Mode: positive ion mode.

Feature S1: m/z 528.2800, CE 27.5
STRONG [over 25%]:
105.034 [C7H5O+] 209.153 [C13H21O2+] 267.086 [C13H15O6+]
MEDIUM [5 to 25%]:
55.055 [C4H7+] 69.034 [C4H5O+] 81.034 [C5H5O+] 83.050 [C5H7O+] 83.086 [C6H11+] 85.029 [C4H5O2+] 95.049 [C6H7O+] 107.086 [C8H11+] 109.101 [C8H13+] 121.101 [C9H13+] 123.044 [C7H7O2+] 133.101 [C10H13+] 151.112 [C10H15O+] 167.143 [C11H19O+] 249.075 [C13H13O5+]
Assignment: Ion C26H42NO10+, likely [M+NH4]+ of C26H38O10; structure open. Estimated probability 0.98.

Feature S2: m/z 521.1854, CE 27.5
STRONG [over 25%]:
145.028 [C9H5O2+] 177.054 [C10H9O3+]
MEDIUM [5 to 25%]:
89.039 [C7H5+] 117.034 [C8H5O+] 149.060 [C9H9O2+]
WEAK [up to 5%]:
69.034 81.034 85.029 321.096 339.107 [C16H19O8+]
Assignment: Ion C22H33O14+, likely [M+H]+ of C22H32O14; structure open. Class: Fatty Acyls. Estimated probability 0.98.
Ranked candidates for C22H32O14 [M+H]+: COc1cc(C=CC(=O)OCC2OC(OCC(O)C(O)C(O)C(O)CO)C(O)C(O)C2O)ccc1O (in silico) (18%); not listed (82%)

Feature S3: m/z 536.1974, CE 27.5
STRONG [over 25%]:
145.028 [C9H5O2+] 177.054 [C10H9O3+]
MEDIUM [5 to 25%]:
85.029 [C4H5O2+] 117.034 [C8H5O+] 149.060 [C9H9O2+]
WEAK [up to 5%]:
69.034 [C4H5O+] 89.039 [C7H5+] 97.029 [C5H5O2+] 135.044 [C8H7O2+] 163.039 [C9H7O3+] 339.107
Assignment: [M+NH4]+ of Arillatose B (C22H30O14); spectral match. COc1cc(C=CC(=O)OCC2OC(OC3(CO)OC(CO)C(O)C3O)C(O)C(O)C2O)ccc1O A positional isomer or stereoisomer could give the same spectrum.

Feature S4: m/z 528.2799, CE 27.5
STRONG [over 25%]:
105.034 [C7H5O+] 107.086 [C8H11+] 121.101 [C9H13+] 267.086 [C13H15O6+]
MEDIUM [5 to 25%]:
69.034 [C4H5O+] 79.055 [C6H7+] 81.034 [C5H5O+] 81.070 [C6H9+] 85.029 [C4H5O2+] 85.065 [C5H9O+] 95.086 [C7H11+] 105.070 [C8H9+] 109.101 [C8H13+] 119.085 [C9H11+] 123.044 [C7H7O2+] 133.101 [C10H13+] 147.117 [C11H15+] 249.075 [C13H13O5+]
Assignment: Ion C26H42NO10+, likely [M+NH4]+ of C26H38O10; structure open. Estimated probability 0.96.

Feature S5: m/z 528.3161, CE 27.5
STRONG [over 25%]:
55.055 [C4H7+] 57.034 [C3H5O+] 67.055 [C5H7+] 79.055 [C6H7+] 81.034 [C5H5O+] 81.070 [C6H9+] 83.050 [C5H7O+] 83.086 [C6H11+] 85.029 [C4H5O2+] 91.055 [C7H7+] 93.070 [C7H9+] 95.049 [C6H7O+] 105.070 [C8H9+] 119.085 [C9H11+] 211.132 [C12H19O3+] 283.153 [C15H23O5+] 285.169 493.279 [C27H41O8+]
Assignment: Ion C27H46NO9+, likely [M+NH4]+ of C27H42O9; structure open. Estimated probability 0.93.

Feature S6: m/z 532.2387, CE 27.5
STRONG [over 25%]:
105.034 [C7H5O+]
MEDIUM [5 to 25%]:
69.034 [C4H5O+] 79.055 [C6H7+] 81.034 [C5H5O+] 83.050 [C5H7O+] 85.029 [C4H5O2+] 95.049 [C6H7O+] 97.029 [C5H5O2+] 109.029 [C6H5O2+] 111.044 [C6H7O2+] 123.044 [C7H7O2+] 125.060 [C7H9O2+] 127.039 [C6H7O3+] 143.070 [C7H11O3+] 217.107 [C10H17O5+] 249.075 [C13H13O5+] 249.132 267.086 [C13H15O6+]
Assignment: Ion C24H38NO12+, likely [M+NH4]+ of C24H34O12; structure open. Estimated probability 0.99.

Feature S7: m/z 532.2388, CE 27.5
STRONG [over 25%]:
105.034 [C7H5O+]
MEDIUM [5 to 25%]:
69.034 [C4H5O+] 79.055 [C6H7+] 81.034 [C5H5O+] 85.029 [C4H5O2+] 95.049 [C6H7O+] 97.029 [C5H5O2+] 109.029 [C6H5O2+] 111.044 [C6H7O2+] 119.049 [C8H7O+] 123.044 [C7H7O2+] 125.060 [C7H9O2+] 127.039 [C6H7O3+] 167.070 [C9H11O3+] 199.096 [C10H15O4+] 217.107 [C10H17O5+] 249.075 [C13H13O5+] 267.086 [C13H15O6+]
Assignment: Ion C24H38NO12+, likely [M+NH4]+ of C24H34O12; structure open. Estimated probability 0.99.

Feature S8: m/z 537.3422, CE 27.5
STRONG [over 25%]:
171.117 [C13H15+] 189.127 [C13H17O+] 219.138 [C14H19O2+] 473.326 [C29H45O5+]
MEDIUM [5 to 25%]:
81.070 [C6H9+] 93.070 [C7H9+] 105.070 [C8H9+] 107.086 [C8H11+] 119.086 [C9H11+] 131.085 [C10H11+] 133.101 [C10H13+] 145.101 [C11H13+] 159.117 [C12H15+] 161.133 [C12H17+] 173.132 [C13H17+] 191.143 [C13H19O+] 201.127 [C14H17O+] 203.143 [C14H19O+]
Assignment: Ion C30H49O8+, likely [M+H]+ of C30H48O8; structure open. Estimated probability 0.88.

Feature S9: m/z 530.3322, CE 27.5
STRONG [over 25%]:
55.055 [C4H7+] 57.034 [C3H5O+] 67.055 [C5H7+] 79.055 [C6H7+] 81.034 [C5H5O+] 81.070 [C6H9+] 83.050 [C5H7O+] 83.086 [C6H11+] 85.029 [C4H5O2+] 91.055 [C7H7+] 93.070 [C7H9+] 95.049 [C6H7O+] 105.070 [C8H9+] 119.086 [C9H11+] 193.122 [C12H17O2+] 211.133 [C12H19O3+] 285.169 [C15H25O5+] 495.294 [C27H43O8+]
Assignment: Ion C27H48NO9+, likely [M+NH4]+ of C27H44O9; structure open. Estimated probability 0.97.

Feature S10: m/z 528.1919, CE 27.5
STRONG [over 25%]:
81.034 [C5H5O+] 97.029 [C5H5O2+] 109.029 [C6H5O2+] 127.039 [C6H7O3+]
MEDIUM [5 to 25%]:
69.034 [C4H5O+] 85.029 [C4H5O2+] 99.044 [C5H7O2+] 169.049 [C8H9O4+] 229.071 [C10H13O6+] 289.091
WEAK [up to 5%]:
53.039 71.050 [C4H7O+] 139.039 145.050 [C6H9O4+] 187.060 187.133 205.070 271.081
Assignment: Ion C20H34NO15+, likely [M+NH4]+ of C20H30O15; structure open. Estimated probability 0.97.

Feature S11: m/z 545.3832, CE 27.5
STRONG [over 25%]:
55.055 [C4H7+] 67.055 [C5H7+] 79.055 [C6H7+] 81.034 [C5H5O+] 81.070 [C6H9+] 91.055 [C7H7+] 93.070 [C7H9+] 95.049 [C6H7O+] 95.086 [C7H11+] 105.070 [C8H9+] 107.086 [C8H11+] 119.085 [C9H11+] 545.383 [C33H53O6+ (precursor)]
MEDIUM [5 to 25%]:
69.071 [C5H9+] 83.086 [C6H11+] 121.101 [C9H13+] 131.085 [C10H11+] 527.372 [C33H51O5+]
Assignment: Composition C33H53O6+; not identified further. Estimated probability 0.94.

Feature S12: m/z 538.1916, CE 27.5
STRONG [over 25%]:
81.034 [C5H5O+] 91.055 [C7H7+] 105.034 [C7H5O+] 106.029 [C6H4NO+] 124.039 [C6H6NO2+] 268.081 [C12H14NO6+]
MEDIUM [5 to 25%]:
53.039 [C4H5+] 69.034 [C4H5O+] 78.034 [C5H4N+] 85.029 [C4H5O2+] 97.029 [C5H5O2+] 106.037 109.029 [C6H5O2+] 127.039 [C6H7O3+] 133.101 [C10H13+] 209.117 [C12H17O3+] 250.071 [C12H12NO5+] 430.133 [C18H24NO11+]
Assignment: Ion C25H32NO12+, likely [M+H]+ of C25H31NO12; structure open. Estimated probability 0.98.
Ranked candidates for C25H31NO12 [M+H]+: O=C(OCC1OC(OCC2OC(OCc3ccccc3)C(O)C(O)C2O)C(O)C(O)C1O)c1cccnc1 (in silico) (13%); not listed (87%)

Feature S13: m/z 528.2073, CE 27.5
STRONG [over 25%]:
105.034 [C7H5O+]
MEDIUM [5 to 25%]:
69.034 [C4H5O+] 79.055 [C6H7+] 81.034 [C5H5O+] 85.029 [C4H5O2+] 95.049 [C6H7O+] 97.029 [C5H5O2+] 109.029 [C6H5O2+] 123.044 [C7H7O2+] 127.039 [C6H7O3+] 167.070 [C9H11O3+] 249.075 [C13H13O5+] 267.086 [C13H15O6+]
WEAK [up to 5%]:
53.039 99.044 177.054
Assignment: Ion C24H34NO12+, likely [M+NH4]+ of C24H30O12; structure open. Estimated probability 0.99.

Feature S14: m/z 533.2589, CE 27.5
STRONG [over 25%]:
69.034 [C4H5O+] 85.029 [C4H5O2+] 97.029 [C5H5O2+] 135.080 [C9H11O+] 147.044 [C9H7O2+] 191.143 [C13H19O+] 533.259 [C25H41O12+ (precursor)]
MEDIUM [5 to 25%]:
81.034 [C5H5O+] 81.070 [C6H9+] 105.034 [C7H5O+] 105.070 [C8H9+] 107.086 [C8H11+] 109.101 [C8H13+] 123.080 [C8H11O+] 127.039 [C6H7O3+] 133.101 [C10H13+] 145.049 [C6H9O4+] 165.127 [C11H17O+]
Assignment: Composition C25H41O12+; not identified further. Estimated probability 0.98.

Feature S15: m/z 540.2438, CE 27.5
STRONG [over 25%]:
105.034 [C7H5O+] 133.065 [C9H9O+] 137.059 [C8H9O2+] 257.138 [C13H21O5+]
MEDIUM [5 to 25%]:
69.034 [C4H5O+] 69.071 [C5H9+] 79.055 [C6H7+] 81.034 [C5H5O+] 81.070 [C6H9+] 85.029 [C4H5O2+] 93.070 [C7H9+] 95.049 [C6H7O+] 95.086 [C7H11+] 105.070 [C8H9+] 123.044 [C7H7O2+] 165.091 [C10H13O2+] 183.101 [C10H15O3+] 267.085
Assignment: Ion C26H38NO11+, likely [M+NH4]+ of C26H34O11; structure open. Estimated probability 0.99.
Ranked candidates for C26H34O11 [M+NH4]+: COc1cc(CCCO)ccc1OC(CO)COC1OC(COC(=O)c2ccccc2)C(O)C(O)C1O (in silico) (12%); not listed (88%)

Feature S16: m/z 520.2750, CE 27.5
STRONG [over 25%]:
67.055 [C5H7+] 69.034 [C4H5O+] 79.055 [C6H7+] 81.070 [C6H9+] 85.029 [C4H5O2+] 91.054 [C7H7+] 93.070 [C7H9+] 95.086 [C7H11+] 105.034 [C7H5O+] 105.070 [C8H9+] 107.086 [C8H11+] 109.101 [C8H13+] 119.086 [C9H11+] 121.101 [C9H13+] 133.101 [C10H13+] 145.101 [C11H13+] 167.143 [C11H19O+] 219.174 [C15H23O+]
Assignment: Composition C24H42NO11+; not identified further. Estimated probability 0.98.

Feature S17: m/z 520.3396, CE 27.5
STRONG [over 25%]:
86.097 [C5H12N+] 104.107 [C5H14NO+] 125.000 [C2H6O4P+] 184.073 [C5H15NO4P+]
MEDIUM [5 to 25%]:
60.082 [C3H10N+] 67.055 [C5H7+] 81.070 [C6H9+] 95.086 [C7H11+] 520.339 [C26H51NO7P+ (precursor)]
WEAK [up to 5%]:
55.055 69.070 71.074 91.055 92.088 98.985 107.086 119.086 502.325
Assignment: Fragments are those of a lysophosphatidylcholine. Mass fits LPC 18:2, C26H50NO7P, as [M+H]+.

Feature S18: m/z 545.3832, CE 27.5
STRONG [over 25%]:
55.055 [C4H7+] 67.055 [C5H7+] 79.055 [C6H7+] 81.034 [C5H5O+] 81.070 [C6H9+] 91.055 [C7H7+] 93.070 [C7H9+] 95.049 [C6H7O+] 95.086 [C7H11+] 105.070 [C8H9+] 545.383 [C33H53O6+ (precursor)]
MEDIUM [5 to 25%]:
83.086 [C6H11+] 85.029 [C4H5O2+] 107.086 [C8H11+] 119.085 [C9H11+] 121.101 [C9H13+] 131.085 [C10H11+] 211.133 [C12H19O3+]
Assignment: Composition C33H53O6+; not identified further. Estimated probability 0.94.

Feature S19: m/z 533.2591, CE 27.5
STRONG [over 25%]:
107.086 [C8H11+] 121.101 [C9H13+] 133.101 [C10H13+] 151.112 [C10H15O+] 191.143 [C13H19O+] 209.153 [C13H21O2+]
MEDIUM [5 to 25%]:
69.034 [C4H5O+] 85.029 [C4H5O2+] 95.086 [C7H11+] 105.070 [C8H9+] 109.102 [C8H13+] 125.096 [C8H13O+] 135.080 [C9H11O+] 137.096 [C9H13O+] 149.096 [C10H13O+] 149.132 [C11H17+] 163.148 [C12H19+] 173.132 [C13H17+]
Assignment: Composition C25H41O12+; not identified further. Estimated probability 1.00.

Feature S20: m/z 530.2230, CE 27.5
STRONG [over 25%]:
137.060 [C8H9O2+] 167.070 [C9H11O3+]
MEDIUM [5 to 25%]:
303.122 [C17H19O5+] 315.122
WEAK [up to 5%]:
85.029 122.036 123.044 151.075 165.070 183.080 211.075 243.102 271.097 [C16H15O4+] 333.133 [C18H21O6+]
Assignment: Ion C24H36NO12+, likely [M+NH4]+ of C24H32O12; structure open. Estimated probability 0.97.

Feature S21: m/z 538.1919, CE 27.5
STRONG [over 25%]:
105.034 [C7H5O+]
MEDIUM [5 to 25%]:
57.034 [C3H5O+] 69.034 [C4H5O+] 73.029 [C3H5O2+] 81.070 [C6H9+] 85.029 [C4H5O2+] 93.070 [C7H9+] 95.049 [C6H7O+] 95.086 [C7H11+] 97.029 [C5H5O2+] 100.112 107.086 [C8H11+] 127.039 [C6H7O3+] 147.044 [C9H7O2+] 149.132 [C11H17+] 182.154 [C11H20NO+] 210.148 [C12H20NO2+] 267.085
Assignment: Ion C25H32NO12+, likely [M+NH4]+ of C25H28O12; structure open. Estimated probability 0.98.

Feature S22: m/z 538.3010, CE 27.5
STRONG [over 25%]:
81.070 [C6H9+] 93.070 [C7H9+] 105.034 [C7H5O+] 105.070 [C8H9+] 107.086 [C8H11+] 133.101 [C10H13+] 145.101 [C11H13+]
MEDIUM [5 to 25%]:
79.055 [C6H7+] 81.034 [C5H5O+] 91.055 [C7H7+] 95.050 [C6H7O+] 95.086 [C7H11+] 119.086 [C9H11+] 121.101 [C9H13+] 131.085 [C10H11+] 159.117 [C12H15+] 201.164 [C15H21+] 219.174 [C15H23O+]
Assignment: Ion C28H44NO9+, likely [M+NH4]+ of C28H40O9; structure open. Estimated probability 0.99.

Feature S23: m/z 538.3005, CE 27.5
STRONG [over 25%]:
81.070 [C6H9+] 93.070 [C7H9+] 105.034 [C7H5O+] 105.070 [C8H9+] 107.086 [C8H11+] 145.101 [C11H13+]
MEDIUM [5 to 25%]:
67.055 [C5H7+] 79.055 [C6H7+] 81.034 [C5H5O+] 85.029 [C4H5O2+] 95.086 [C7H11+] 109.101 [C8H13+] 119.086 [C9H11+] 121.101 [C9H13+] 131.085 [C10H11+] 133.101 [C10H13+] 159.116 [C12H15+] 201.163 [C15H21+]
Assignment: Ion C28H44NO9+, likely [M+NH4]+ of C28H40O9; structure open. Estimated probability 0.99.

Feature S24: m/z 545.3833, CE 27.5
STRONG [over 25%]:
55.055 [C4H7+] 67.055 [C5H7+] 79.055 [C6H7+] 81.034 [C5H5O+] 81.070 [C6H9+] 91.055 [C7H7+] 93.070 [C7H9+] 95.086 [C7H11+] 105.070 [C8H9+] 119.086 [C9H11+] 545.383 [C33H53O6+ (precursor)]
MEDIUM [5 to 25%]:
69.071 [C5H9+] 83.086 [C6H11+] 85.029 [C4H5O2+] 95.049 [C6H7O+] 107.086 [C8H11+] 121.101 [C9H13+] 133.101 [C10H13+]
Assignment: Composition C33H53O6+; not identified further. Estimated probability 0.94.

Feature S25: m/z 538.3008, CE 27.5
STRONG [over 25%]:
93.070 [C7H9+] 105.034 [C7H5O+] 105.070 [C8H9+] 107.086 [C8H11+]
MEDIUM [5 to 25%]:
79.055 [C6H7+] 81.034 [C5H5O+] 81.070 [C6H9+] 91.055 [C7H7+] 95.086 [C7H11+] 119.086 [C9H11+] 121.101 [C9H13+] 131.085 [C10H11+] 133.101 [C10H13+] 145.101 [C11H13+] 159.117 [C12H15+] 201.164 [C15H21+] 249.075 267.086 [C13H15O6+]
Assignment: Ion C28H44NO9+, likely [M+NH4]+ of C28H40O9; structure open. Estimated probability 0.99.

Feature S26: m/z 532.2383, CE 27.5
STRONG [over 25%]:
105.034 [C7H5O+]
MEDIUM [5 to 25%]:
69.034 [C4H5O+] 79.055 [C6H7+] 81.034 [C5H5O+] 85.029 [C4H5O2+] 95.049 [C6H7O+] 97.029 [C5H5O2+] 109.029 [C6H5O2+] 111.044 [C6H7O2+] 119.049 [C8H7O+] 123.044 [C7H7O2+] 125.060 [C7H9O2+] 143.070 [C7H11O3+] 167.070 [C9H11O3+] 199.096 [C10H15O4+] 217.107 [C10H17O5+] 249.075 [C13H13O5+] 267.086 [C13H15O6+]
Assignment: Ion C24H38NO12+, likely [M+NH4]+ of C24H34O12; structure open. Estimated probability 0.99.

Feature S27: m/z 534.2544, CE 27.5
STRONG [over 25%]:
105.034 [C7H5O+]
MEDIUM [5 to 25%]:
69.034 [C4H5O+] 81.034 [C5H5O+] 81.070 [C6H9+] 85.029 [C4H5O2+] 93.070 [C7H9+] 95.086 [C7H11+] 97.029 [C5H5O2+] 105.070 [C8H9+] 107.086 [C8H11+] 109.029 [C6H5O2+] 109.101 [C8H13+] 119.086 [C9H11+] 121.101 [C9H13+] 133.101 [C10H13+] 249.075 [C13H13O5+] 267.086 [C13H15O6+] 319.226 [C20H31O3+]
Assignment: Ion C24H40NO12+, likely [M+NH4]+ of C24H36O12; structure open. Estimated probability 0.90.

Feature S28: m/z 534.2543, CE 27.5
STRONG [over 25%]:
57.071 [C4H9+] 69.034 [C4H5O+] 81.034 [C5H5O+] 85.029 [C4H5O2+] 97.029 [C5H5O2+] 229.107 [C11H17O5+] 247.117 [C11H19O6+]
MEDIUM [5 to 25%]:
81.070 [C6H9+] 85.065 [C5H9O+] 91.055 [C7H7+] 93.070 [C7H9+] 95.086 [C7H11+] 103.076 [C5H11O2+] 105.070 [C8H9+] 107.086 [C8H11+] 109.029 [C6H5O2+] 121.101 [C9H13+] 127.039 [C6H7O3+]
Assignment: Ion C24H40NO12+, likely [M+NH4]+ of C24H36O12; structure open. Estimated probability 0.99.

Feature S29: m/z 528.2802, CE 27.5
STRONG [over 25%]:
55.055 [C4H7+] 105.034 [C7H5O+] 167.143 [C11H19O+] 209.153 [C13H21O2+] 267.086 [C13H15O6+]
MEDIUM [5 to 25%]:
69.034 [C4H5O+] 81.034 [C5H5O+] 83.050 [C5H7O+] 83.086 [C6H11+] 85.029 [C4H5O2+] 95.050 [C6H7O+] 107.086 [C8H11+] 109.029 [C6H5O2+] 109.101 [C8H13+] 123.044 [C7H7O2+] 133.101 [C10H13+] 151.112 [C10H15O+] 249.075 [C13H13O5+]
Assignment: Ion C26H42NO10+, likely [M+NH4]+ of C26H38O10; structure open. Estimated probability 0.98.

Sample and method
Study organism: Prunus persica
Acquired on: Q Exactive
Project: Reference metabolome of Prunus persica, several tissues, redundant spectra removed
